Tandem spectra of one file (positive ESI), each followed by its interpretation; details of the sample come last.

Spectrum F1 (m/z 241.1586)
55.0551 3 C4H7+
67.0551 2 C5H7+
69.0707 2 C5H9+
70.0374 1
81.0707 2 C6H9+
83.0860 2 C6H11+
91.0546 1 C7H7+
93.0704 1 C7H9+
95.0860 6 C7H11+
119.0858 2 C9H11+
121.0650 8 C8H9O+
133.1012 1 C10H13+
135.0805 2 C9H11O+
147.0804 19 C10H11O+
159.0807 4 C11H11O+
161.0960 3 C11H13O+
171.0804 14 C12H11O+
173.0961 2 C12H13O+
183.0803 2 C13H11O+
184.0880 2
185.0961 9 C13H13O+
197.0961 4 C14H13O+
198.1038 3 C14H14O+•
199.1118 10 C14H15O+
211.1116 4 C15H15O+
212.1198 3 C15H16O+•
226.1347 6 C16H18O+•
241.1586 100 C17H21O+ precursor
Assignment: Composition C17H21O+; not identified further. Confidence 0.96. Collision energy 27.5.

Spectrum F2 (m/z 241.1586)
55.0551 2 C4H7+
67.0551 1 C5H7+
69.0707 3 C5H9+
81.0706 1 C6H9+
83.0862 1 C6H11+
91.0548 1 C7H7+
95.0860 5 C7H11+
119.0858 3 C9H11+
121.0650 8 C8H9O+
135.0805 2 C9H11O+
147.0804 21 C10H11O+
158.0729 1
159.0804 5 C11H11O+
161.0965 3 C11H13O+
171.0804 24 C12H11O+
171.1171 1 C13H15+
173.0958 3 C12H13O+
183.0806 1 C13H11O+
184.0875 2
185.0961 10 C13H13O+
197.0963 4 C14H13O+
198.1042 4 C14H14O+•
199.1117 12 C14H15O+
211.1114 4 C15H15O+
212.1194 4 C15H16O+•
213.1271 1 C15H17O+
226.1351 7 C16H18O+•
241.1586 100 C17H21O+ precursor
Assignment: Composition C17H21O+; not identified further. Confidence 0.96. Collision energy 27.5.

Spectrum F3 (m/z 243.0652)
68.9979 1
69.0342 1
81.0704 1
91.0548 4 C7H7+
93.0704 1
95.0861 1
115.0544 1
119.0857 1
121.0287 1
121.1013 1
123.0809 1
129.0702 1
141.0698 13 C11H9+
145.0648 1
149.0235 4 C8H5O3+
152.0616 1
153.0187 1
153.0699 1
155.0491 5 C11H7O+
169.0646 7 C12H9O+
179.0491 1
183.0440 13 C12H7O2+
197.0597 55 C13H9O2+
215.0700 5 C13H11O3+
225.0546 44 C14H9O3+
225.1480 1
226.0604 1
243.0652 100 C14H11O4+ precursor
Assignment: Likely formula C14H10O4 ([M+H]+, ion C14H11O4+). Confidence 0.87. Collision energy 27.5.
Ranked candidates for C14H10O4 [M+H]+: piceatannolquinone, O=C1C=CC(C=Cc2cc(O)cc(O)c2)=CC1=O: 12% | Moracin M, Oc1cc(O)cc(-c2cc3ccc(O)cc3o2)c1: 5% | 4,5-dihydroxy-1,2-dihydroanthracene-9,10-dione, O=C1C2=C(C(=O)c3c(O)cccc31)C(O)=CCC2: 3% | something else: 80%

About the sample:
Study organism: Vernicia fordii
MS platform: Q Exactive
Study: Reference metabolome of Vernicia fordii, several tissues, redundant spectra removed
